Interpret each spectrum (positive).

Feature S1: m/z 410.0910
139.039 999 C7H7O3+
183.011 930 C8H7O3S+
155.016 767 C7H7O2S+
303.033 479 C15H11O5S+ (C3H9NO3 lost)
163.039 138 C9H7O3+
304.035 116
225.020 105
242.050 104
272.057 99
255.033 97 C11H11O5S+ (C7H9NO3 lost)
Result: Likely formula C18H19NO8S ([M+H]+, ion C18H20NO8S+). Estimated probability 0.98. tR 123 s.

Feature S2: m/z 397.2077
85.028 999 C4H5O2+
129.055 653 C6H9O3+
147.066 414 C6H11O4+
145.050 386 C6H9O4+
127.041 223
71.050 199 C4H7O+
163.062 130
97.031 119
111.044 93 C6H7O2+
83.048 75 C5H7O+
Result: Likely formula C17H32O10 ([M+H]+, ion C17H33O10+). Class: Fatty Acyls. Estimated probability 0.98. tR 208 s.
Chance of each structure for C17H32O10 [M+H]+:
6% CCC(C)COC1OC(COC2OC(C)C(O)C(O)C2O)C(O)C(O)C1O
4% CCCC(C)OC1OC(COC2OC(C)C(O)C(O)C2O)C(O)C(O)C1O
90% other

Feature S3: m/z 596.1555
329.081 999 C13H17N2O6S+
130.049 737 C5H8NO3+
458.123 483 C18H24N3O9S+ (C7H6O3 lost)
139.039 391 C7H7O3+
312.054 369 C13H14NO6S+
383.091 267
303.032 266 C15H11O5S+
226.054 204 C10H12NO3S+
209.027 202 C10H9O3S+
183.011 200 C8H7O3S+
Result: Likely formula C25H29N3O12S ([M+H]+, ion C25H30N3O12S+). Class: Carboxylic acids and derivatives. Estimated probability 0.97. tR 184 s.
Chance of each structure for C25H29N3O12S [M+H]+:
8% NC(CCC(=O)NC(CSc1cc(C2Oc3cc(O)cc(O)c3CC2O)cc(O)c1O)C(=O)NCC(=O)O)C(=O)O (in silico)
7% NC(CCC(=O)NC(CSc1c(C2Oc3cc(O)cc(O)c3CC2O)ccc(O)c1O)C(=O)NCC(=O)O)C(=O)O (in silico)
85% other

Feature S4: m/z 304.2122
196.170 999 C12H22NO+ (C3H8O4 lost)
224.202 558 C14H26NO+ (CH4O4 lost)
250.180 544 C15H24NO2+ (3 H2O lost)
286.202 516 C15H28NO4+ (H2O lost)
268.191 476 C15H26NO3+ (2 H2O lost)
242.212 227 C14H28NO2+ (CH2O3 lost)
222.186 133 C14H24NO+ (CH6O4 lost)
197.174 117
304.212 107 C15H30NO5+ precursor
95.086 102 C7H11+
Result: Likely formula C15H29NO5 ([M+H]+, ion C15H30NO5+). Estimated probability 0.92. tR 198 s.

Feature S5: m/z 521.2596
209.154 999 C13H21O2+
191.144 585 C13H19O+
153.091 541 C9H13O2+
133.102 487 C10H13+
173.133 251 C13H17+
151.110 234
210.157 206
227.164 202 C13H23O3+
169.122 163 C10H17O2+
95.048 137 C6H7O+
Result: Likely formula C24H40O12 ([M+H]+, ion C24H41O12+). Estimated probability 0.96. tR 177 s.

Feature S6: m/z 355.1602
85.028 999 C4H5O2+
129.054 588 C6H9O3+
145.049 367 C6H9O4+
147.064 365 C6H11O4+
143.034 233 C6H7O4+
127.039 225 C6H7O3+
163.059 169 C6H11O5+ (C8H16O5 lost)
71.050 137 C4H7O+
111.044 105 C6H7O2+
97.028 87 C5H5O2+
Result: Likely formula C14H26O10 ([M+H]+, ion C14H27O10+). Class: Organooxygen compounds. Estimated probability 0.94. tR 30 s.
Chance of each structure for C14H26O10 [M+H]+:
15% Ethyl rutinoside, CCOC1OC(COC2OC(C)C(O)C(O)C2O)C(O)C(O)C1O
7% CCOC1OC(CO)C(OC2OC(C)C(O)C(O)C2O)C(O)C1O (in silico)
78% other

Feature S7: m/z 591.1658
307.081 999 C15H15O7+
185.041 270 C6H10NaO5+
308.087 162
307.026 48
Result: The ion is C26H32NaO14+. Estimated probability 0.96. tR 137 s.

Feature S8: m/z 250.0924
137.023 999 C7H5O3+ (C2H11NO4 lost)
109.028 944 C6H5O2+ (C3H11NO5 lost)
141.055 695 C7H9O3+ (C2H7NO4 lost)
113.060 678 C6H9O2+ (C3H7NO5 lost)
155.033 616 C7H7O4+ (C2H9NO3 lost)
127.039 525 C6H7O3+ (C3H9NO4 lost)
99.044 386 C5H7O2+ (C4H9NO5 lost)
169.050 257 C8H9O4+ (CH7NO3 lost)
187.061 223 C8H11O5+ (CH5NO2 lost)
215.055 194 C9H11O6+ (H2O + NH3 lost)
Result: Likely formula C9H12O7 ([M+NH4]+, ion C9H16NO7+). Estimated probability 1.00. tR 36 s.

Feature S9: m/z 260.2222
242.212 999 C14H28NO2+ (H2O lost)
224.202 558 C14H26NO+ (2 H2O lost)
243.214 101
225.204 62
182.192 57
81.070 49 C6H9+ (C8H21NO3 lost)
95.085 42 C7H11+ (C7H19NO3 lost)
Result: Likely formula C14H29NO3 ([M+H]+, ion C14H30NO3+). Estimated probability 0.97. tR 223 s.

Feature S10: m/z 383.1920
85.028 999 C4H5O2+
129.054 664 C6H9O3+
147.065 537 C6H11O4+
145.049 391 C6H9O4+
127.039 228 C6H7O3+
71.049 135 C4H7O+
97.030 129
111.044 118 C6H7O2+
293.090 110
163.063 107
Result: Likely formula C16H30O10 ([M+H]+, ion C16H31O10+). Estimated probability 0.97. tR 175 s.

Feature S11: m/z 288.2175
270.206 999 C15H28NO3+ (H2O lost)
271.211 157
226.217 129 C14H28NO+ (CH2O3 lost)
252.196 98 C15H26NO2+ (2 H2O lost)
196.170 67 C12H22NO+ (C3H8O3 lost)
224.201 48 C14H26NO+ (CH2O2 + H2O lost)
288.216 48 C15H30NO4+ precursor
Result: The ion is C15H30NO4+. Estimated probability 1.00. tR 210 s.

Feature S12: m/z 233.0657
155.034 999 C7H7O4+ (C2H6O3 lost)
109.029 856 C6H5O2+ (C3H8O5 lost)
127.038 387 C6H7O3+ (C3H6O4 lost)
137.023 384 C7H5O3+ (C2H8O4 lost)
99.044 255 C5H7O2+ (C4H6O5 lost)
113.059 212 C6H9O2+ (C3H4O5 lost)
99.008 201 C4H3O3+ (C5H10O4 lost)
141.056 179
81.035 131
140.022 77
Result: Likely formula C9H12O7 ([M+H]+, ion C9H13O7+). Estimated probability 0.91. tR 37 s.

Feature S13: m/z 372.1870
120.081 999
166.086 777 C9H12NO2+
85.028 106 C4H5O2+
129.054 103 C6H9O3+
121.084 90
149.059 75 C9H9O2+
265.061 63
167.089 62
147.065 56 C6H11O4+
Result: The ion is C14H30NO10+. Another ion of the same compound would help confirm this. Estimated probability 0.96. tR 30 s.

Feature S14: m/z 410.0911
139.039 999 C7H7O3+
155.016 968 C7H7O2S+
303.032 472 C15H11O5S+ (C3H9NO3 lost)
163.039 210 C9H7O3+
183.015 172
242.049 138 C10H12NO4S+ (C8H8O4 lost)
255.031 136 C11H11O5S+ (C7H9NO3 lost)
117.997 127
178.033 117 C9H8NOS+
272.056 109
Result: Likely formula C18H19NO8S ([M+H]+, ion C18H20NO8S+). Estimated probability 0.97. tR 42 s.

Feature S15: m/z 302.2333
284.222 999 C16H30NO3+ (H2O lost)
302.232 165 C16H32NO4+ precursor
285.227 161
222.222 69 C15H28N+ (CH4O4 lost)
129.102 62
Result: Likely formula C16H31NO4 ([M+H]+, ion C16H32NO4+). Estimated probability 0.91. tR 221 s.

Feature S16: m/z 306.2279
270.207 999 C15H28NO3+ (2 H2O lost)
196.170 335 C12H22NO+ (C3H10O4 lost)
252.196 329 C15H26NO2+ (3 H2O lost)
226.217 274 C14H28NO+ (CH4O4 lost)
288.217 265 C15H30NO4+ (H2O lost)
208.206 166 C14H26N+ (CH6O5 lost)
271.210 164
224.201 157 C14H26NO+ (CH6O4 lost)
306.229 86 C15H32NO5+ precursor
109.102 62
Result: Likely formula C15H31NO5 ([M+H]+, ion C15H32NO5+). Estimated probability 0.94. tR 187 s.

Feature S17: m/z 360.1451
191.070 999 C11H11O3+ (C8H11NO3 lost)
208.097 947 C11H14NO3+ (C8H8O3 lost)
123.044 115 C7H7O2+
190.087 107 C11H12NO2+ (C8H10O4 lost)
192.075 102
209.101 90
163.074 89
179.070 70 C10H11O3+ (C9H11NO3 lost)
360.149 64
173.059 59 C11H9O2+ (C8H13NO4 lost)
Result: Likely formula C19H21NO6 ([M+H]+, ion C19H22NO6+). Estimated probability 0.97. tR 200 s.
Chance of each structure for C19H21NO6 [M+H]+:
12% Oc1ccc(C2Oc3cc(O)c(C4CCCN4)c(O)c3CC2O)cc1O (in silico)
3% Oc1ccc(C2Oc3c(c(O)cc(O)c3C3CCCN3)CC2O)cc1O (in silico)
85% other

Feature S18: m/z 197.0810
105.034 999 C7H5O+ (C3H8O3 lost)
95.050 220 C6H7O+ (C4H6O3 lost)
138.067 200 C8H10O2+•
106.037 107
77.040 96
79.055 54 C6H7+ (C4H6O4 lost)
Result: Likely formula C10H12O4 ([M+H]+, ion C10H13O4+). Class: Benzene and substituted derivatives. Estimated probability 0.99. tR 195 s.
Chance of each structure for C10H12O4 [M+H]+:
30% 2,3-dihydroxypropyl benzoate, O=C(OCC(O)CO)c1ccccc1
5% 1,3-dihydroxypropan-2-yl benzoate, O=C(OC(CO)CO)c1ccccc1
65% other

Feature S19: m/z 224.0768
143.034 999 C6H7O4+ (CH7NO3 lost)
101.023 519 C4H5O3+ (C3H9NO4 lost)
129.018 382 C5H5O4+ (C2H9NO3 lost)
139.003 367
111.006 285
119.034 250 C4H7O4+ (C3H7NO3 lost)
68.998 62 C3HO2+ (C4H13NO5 lost)
120.006 53
115.005 43
Result: Likely formula C7H10O7 ([M+NH4]+, ion C7H14NO7+). Class: Carboxylic acids and derivatives. Estimated probability 0.94. tR 31 s.
Chance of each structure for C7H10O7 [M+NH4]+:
11% 3-Hydroxy-3-(methoxycarbonyl)pentanedioic acid, COC(=O)C(O)(CC(=O)O)CC(=O)O
8% 2-hydroxy-2-(2-methoxy-2-oxoethyl)butanedioic acid, COC(=O)CC(O)(CC(=O)O)C(=O)O
81% other

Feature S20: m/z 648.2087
648.208 999 C34H34NO12+ precursor
478.149 510 C26H24NO8+ (C8H10O4 lost)
326.102 457 C18H16NO5+
316.117 360 C17H18NO5+
358.129 323 C19H20NO6+
179.070 174 C10H11O3+
479.149 172 C30H23O6+ (C4H11NO6 lost)
163.041 155
196.098 137
340.120 133
Result: Likely formula C34H33NO12 ([M+H]+, ion C34H34NO12+). Estimated probability 0.91. tR 181 s.

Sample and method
Source given for the study: food metagenome
Acquired on: maXis
Method: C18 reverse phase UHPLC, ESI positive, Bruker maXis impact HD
Setting: solid material, frozen
Material: mangosteen
Extract: ethanol-water (19:1)
Food category: food_source_plant
Dataset: GFOP - Food - Beverage - Data set 1
Repository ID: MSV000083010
